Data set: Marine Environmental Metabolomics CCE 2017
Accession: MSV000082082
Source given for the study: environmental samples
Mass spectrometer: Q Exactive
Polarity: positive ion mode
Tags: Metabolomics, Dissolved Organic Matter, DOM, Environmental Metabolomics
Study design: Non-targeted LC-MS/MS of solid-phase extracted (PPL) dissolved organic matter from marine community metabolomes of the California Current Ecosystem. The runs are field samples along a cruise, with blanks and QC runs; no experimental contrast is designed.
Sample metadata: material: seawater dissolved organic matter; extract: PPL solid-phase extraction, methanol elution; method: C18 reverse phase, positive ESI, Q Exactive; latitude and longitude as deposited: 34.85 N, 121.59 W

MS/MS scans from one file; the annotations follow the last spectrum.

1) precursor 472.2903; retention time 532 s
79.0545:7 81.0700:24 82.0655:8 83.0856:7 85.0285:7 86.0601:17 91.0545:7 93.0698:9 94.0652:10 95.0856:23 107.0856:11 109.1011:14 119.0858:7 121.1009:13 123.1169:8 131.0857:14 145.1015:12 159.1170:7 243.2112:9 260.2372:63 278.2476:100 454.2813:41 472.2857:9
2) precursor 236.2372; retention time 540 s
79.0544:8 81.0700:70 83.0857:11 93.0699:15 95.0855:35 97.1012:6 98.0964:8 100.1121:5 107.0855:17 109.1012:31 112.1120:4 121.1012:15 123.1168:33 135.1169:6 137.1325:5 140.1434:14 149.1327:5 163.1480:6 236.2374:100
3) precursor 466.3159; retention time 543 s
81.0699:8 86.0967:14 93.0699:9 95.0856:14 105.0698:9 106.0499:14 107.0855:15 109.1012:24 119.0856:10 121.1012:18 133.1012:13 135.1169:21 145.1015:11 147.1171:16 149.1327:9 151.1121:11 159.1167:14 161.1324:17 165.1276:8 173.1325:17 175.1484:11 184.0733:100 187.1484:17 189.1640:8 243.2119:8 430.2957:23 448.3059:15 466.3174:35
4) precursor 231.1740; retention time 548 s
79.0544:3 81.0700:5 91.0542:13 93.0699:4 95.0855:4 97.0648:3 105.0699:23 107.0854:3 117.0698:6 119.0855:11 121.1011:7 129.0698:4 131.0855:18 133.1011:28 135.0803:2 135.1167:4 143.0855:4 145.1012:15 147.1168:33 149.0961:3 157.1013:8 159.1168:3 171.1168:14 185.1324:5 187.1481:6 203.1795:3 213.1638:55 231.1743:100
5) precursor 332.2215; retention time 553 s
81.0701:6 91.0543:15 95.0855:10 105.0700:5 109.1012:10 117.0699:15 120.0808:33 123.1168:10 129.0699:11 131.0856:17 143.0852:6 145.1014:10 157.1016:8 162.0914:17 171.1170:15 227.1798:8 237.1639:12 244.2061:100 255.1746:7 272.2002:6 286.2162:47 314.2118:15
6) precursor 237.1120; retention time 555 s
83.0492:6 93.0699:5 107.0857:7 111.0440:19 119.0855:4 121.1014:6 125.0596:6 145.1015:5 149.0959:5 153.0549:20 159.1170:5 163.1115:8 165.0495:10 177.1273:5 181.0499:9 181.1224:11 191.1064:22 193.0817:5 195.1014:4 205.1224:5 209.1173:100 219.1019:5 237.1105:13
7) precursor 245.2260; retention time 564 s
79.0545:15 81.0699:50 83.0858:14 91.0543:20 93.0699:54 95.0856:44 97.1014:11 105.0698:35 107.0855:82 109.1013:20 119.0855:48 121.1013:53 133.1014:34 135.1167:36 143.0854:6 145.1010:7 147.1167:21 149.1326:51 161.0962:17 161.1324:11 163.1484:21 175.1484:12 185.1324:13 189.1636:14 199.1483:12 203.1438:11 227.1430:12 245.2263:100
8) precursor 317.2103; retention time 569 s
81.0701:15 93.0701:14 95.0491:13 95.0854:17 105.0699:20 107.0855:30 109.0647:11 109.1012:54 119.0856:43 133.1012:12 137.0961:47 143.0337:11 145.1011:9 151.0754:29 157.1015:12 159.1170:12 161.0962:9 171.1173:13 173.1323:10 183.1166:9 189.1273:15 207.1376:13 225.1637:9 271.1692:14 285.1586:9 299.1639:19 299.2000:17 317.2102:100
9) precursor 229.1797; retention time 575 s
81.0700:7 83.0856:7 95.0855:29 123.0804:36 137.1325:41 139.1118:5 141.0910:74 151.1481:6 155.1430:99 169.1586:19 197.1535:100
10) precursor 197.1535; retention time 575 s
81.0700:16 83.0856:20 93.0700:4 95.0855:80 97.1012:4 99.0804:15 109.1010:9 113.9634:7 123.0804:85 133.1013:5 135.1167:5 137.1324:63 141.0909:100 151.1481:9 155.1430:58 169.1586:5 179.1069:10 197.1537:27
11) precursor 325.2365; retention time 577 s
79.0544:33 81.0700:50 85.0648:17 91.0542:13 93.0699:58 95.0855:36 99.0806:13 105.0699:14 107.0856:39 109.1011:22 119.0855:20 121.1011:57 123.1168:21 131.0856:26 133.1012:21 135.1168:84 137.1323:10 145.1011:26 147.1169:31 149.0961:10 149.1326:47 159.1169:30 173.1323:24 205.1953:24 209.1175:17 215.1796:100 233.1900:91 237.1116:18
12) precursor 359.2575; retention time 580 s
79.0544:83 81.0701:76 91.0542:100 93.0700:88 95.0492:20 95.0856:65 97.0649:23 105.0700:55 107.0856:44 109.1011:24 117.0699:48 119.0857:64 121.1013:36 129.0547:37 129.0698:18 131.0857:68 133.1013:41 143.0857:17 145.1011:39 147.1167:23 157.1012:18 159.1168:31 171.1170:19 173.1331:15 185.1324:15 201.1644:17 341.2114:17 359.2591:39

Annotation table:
1 (472.2903): The ion is C24H42NO8+.
Annotated peaks: 79.0545 C6H7+; 81.0700 C6H9+; 82.0655 C5H8N+; 83.0856 C6H11+; 85.0285 C4H5O2+; 86.0601 C4H8NO+; 91.0545 C7H7+; 93.0698 C7H9+; 94.0652 C6H8N+; 95.0856 C7H11+; 107.0856 C8H11+; 109.1011 C8H13+; 119.0858 C9H11+; 121.1009 C9H13+; 123.1169 C9H15+; 131.0857 C10H11+; 159.1170 C12H15+; 243.2112 C18H27+; 260.2372 C18H30N+; 278.2476 C18H32NO+; 454.2813 C24H40NO7+; 472.2857 precursor
2 (236.2372): C16H30N+; most likely C16H29N as [M+H]+. No structure assigned.
Annotated peaks: 79.0544 C6H7+; 81.0700 C6H9+; 83.0857 C6H11+; 93.0699 C7H9+; 95.0855 C7H11+; 97.1012 C7H13+; 98.0964 C6H12N+; 100.1121 C6H14N+; 107.0855 C8H11+; 109.1012 C8H13+; 112.1120 C7H14N+; 121.1012 C9H13+; 123.1168 C9H15+; 135.1169 C10H15+; 137.1325 C10H17+; 140.1434 C9H18N+; 149.1327 C11H17+; 163.1480 C12H19+; 236.2374 precursor
3 (466.3159): Level 4: C26H44NO6+.
Annotated peaks: 81.0699 C6H9+; 86.0967 C5H12N+; 93.0699 C7H9+; 95.0856 C7H11+; 105.0698 C8H9+; 106.0499 C3H8NO3+; 107.0855 C8H11+; 109.1012 C8H13+; 119.0856 C9H11+; 121.1012 C9H13+; 135.1169 C10H15+; 147.1171 C11H15+; 149.1327 C11H17+; 151.1121 C10H15O+; 159.1167 C12H15+; 161.1324 C12H17+; 165.1276 C11H17O+; 173.1325 C13H17+; 175.1484 C13H19+; 184.0733 C9H12O4+•; 187.1484 C14H19+; 189.1640 C14H21+; 430.2957 C26H40NO4+; 448.3059 C26H42NO5+; 466.3174 precursor
4 (231.1740): Level 3: related to the [M+H-2H2O]+ ion of 5-hydroxyculmorin, CC1(C)C(O)CCC2(C)C3C(O)CC2(C)C(O)C31, with +C (+12.0000 Da). That gives C16H23O+. The link is tentative.
Annotated peaks: 79.0544 C6H7+; 81.0700 C6H9+; 91.0542 C7H7+; 93.0699 C7H9+; 95.0855 C7H11+; 97.0648 C6H9O+; 105.0699 C8H9+; 107.0854 C8H11+; 117.0698 C9H9+; 119.0855 C9H11+; 121.1011 C9H13+; 129.0698 C10H9+; 131.0855 C10H11+; 135.0803 C9H11O+; 135.1167 C10H15+; 143.0855 C11H11+; 147.1168 C11H15+; 149.0961 C10H13O+; 157.1013 C12H13+; 159.1168 C12H15+; 171.1168 C13H15+; 185.1324 C14H17+; 187.1481 C14H19+; 203.1795 C15H23+; 213.1638 C16H21+; 231.1743 precursor
5 (332.2215): The ion is C20H30NO3+.
Annotated peaks: 81.0701 C6H9+; 91.0543 C7H7+; 95.0855 C7H11+; 105.0700 C8H9+; 109.1012 C8H13+; 117.0699 C9H9+; 120.0808 C8H10N+; 123.1168 C9H15+; 129.0699 C10H9+; 131.0856 C10H11+; 143.0852 C11H11+; 157.1016 C12H13+; 162.0914 C10H12NO+; 171.1170 C13H15+; 227.1798 C17H23+; 237.1639 C18H21+; 244.2061 C17H26N+; 255.1746 C18H23O+; 272.2002 C18H26NO+; 286.2162 C19H28NO+; 314.2118 C20H28NO2+
6 (237.1120): The ion is C13H17O4+.
Annotated peaks: 83.0492 C5H7O+; 93.0699 C7H9+; 107.0857 C8H11+; 111.0440 C6H7O2+; 119.0855 C9H11+; 121.1014 C9H13+; 125.0596 C7H9O2+; 149.0959 C10H13O+; 153.0549 C8H9O3+; 159.1170 C12H15+; 163.1115 C11H15O+; 181.0499 C9H9O4+; 181.1224 C11H17O2+; 191.1064 C12H15O2+; 195.1014 C11H15O3+; 209.1173 C12H17O3+; 219.1019 C13H15O3+; 237.1105 precursor
7 (245.2260): The ion is C18H29+.
Annotated peaks: 79.0545 C6H7+; 81.0699 C6H9+; 83.0858 C6H11+; 91.0543 C7H7+; 93.0699 C7H9+; 95.0856 C7H11+; 97.1014 C7H13+; 105.0698 C8H9+; 107.0855 C8H11+; 109.1013 C8H13+; 119.0855 C9H11+; 121.1013 C9H13+; 135.1167 C10H15+; 147.1167 C11H15+; 149.1326 C11H17+; 161.1324 C12H17+; 163.1484 C12H19+; 175.1484 C13H19+; 189.1636 C14H21+; 245.2263 precursor
8 (317.2103): The ion is C20H29O3+.
Annotated peaks: 81.0701 C6H9+; 93.0701 C7H9+; 95.0491 C6H7O+; 95.0854 C7H11+; 105.0699 C8H9+; 107.0855 C8H11+; 109.0647 C7H9O+; 109.1012 C8H13+; 119.0856 C9H11+; 137.0961 C9H13O+; 151.0754 C9H11O2+; 157.1015 C12H13+; 159.1170 C12H15+; 161.0962 C11H13O+; 171.1173 C13H15+; 173.1323 C13H17+; 183.1166 C14H15+; 189.1273 C13H17O+; 207.1376 C13H19O2+; 225.1637 C17H21+; 271.1692 C18H23O2+; 299.2000 C20H27O2+; 317.2102 precursor
9 (229.1797): C13H25O3+; most likely C13H24O3 as [M+H]+. No structure assigned.
Annotated peaks: 81.0700 C6H9+; 83.0856 C6H11+; 95.0855 C7H11+; 123.0804 C8H11O+; 137.1325 C10H17+; 139.1118 C9H15O+; 141.0910 C8H13O2+; 151.1481 C11H19+; 155.1430 C10H19O+; 169.1586 C11H21O+; 197.1535 C12H21O2+
10 (197.1535): The ion is C12H21O2+.
Annotated peaks: 81.0700 C6H9+; 83.0856 C6H11+; 93.0700 C7H9+; 95.0855 C7H11+; 97.1012 C7H13+; 99.0804 C6H11O+; 109.1010 C8H13+; 123.0804 C8H11O+; 135.1167 C10H15+; 137.1324 C10H17+; 141.0909 C8H13O2+; 151.1481 C11H19+; 155.1430 C10H19O+; 169.1586 C11H21O+; 197.1537 precursor
11 (325.2365): The ion is C19H33O4+.
Annotated peaks: 79.0544 C6H7+; 81.0700 C6H9+; 85.0648 C5H9O+; 91.0542 C7H7+; 93.0699 C7H9+; 95.0855 C7H11+; 99.0806 C6H11O+; 105.0699 C8H9+; 107.0856 C8H11+; 109.1011 C8H13+; 119.0855 C9H11+; 121.1011 C9H13+; 123.1168 C9H15+; 131.0856 C10H11+; 135.1168 C10H15+; 137.1323 C10H17+; 147.1169 C11H15+; 149.0961 C10H13O+; 149.1326 C11H17+; 159.1169 C12H15+; 173.1323 C13H17+; 205.1953 C15H25+; 209.1175 C12H17O3+; 215.1796 C16H23+; 233.1900 C16H25O+
12 (359.2575): The ion is C23H35O3+.
Annotated peaks: 79.0544 C6H7+; 81.0701 C6H9+; 91.0542 C7H7+; 93.0700 C7H9+; 95.0492 C6H7O+; 95.0856 C7H11+; 97.0649 C6H9O+; 105.0700 C8H9+; 107.0856 C8H11+; 109.1011 C8H13+; 117.0699 C9H9+; 119.0857 C9H11+; 121.1013 C9H13+; 129.0547 C6H9O3+; 129.0698 C10H9+; 131.0857 C10H11+; 143.0857 C11H11+; 147.1167 C11H15+; 157.1012 C12H13+; 159.1168 C12H15+; 171.1170 C13H15+; 173.1331 C13H17+; 185.1324 C14H17+; 201.1644 C15H21+; 359.2591 precursor
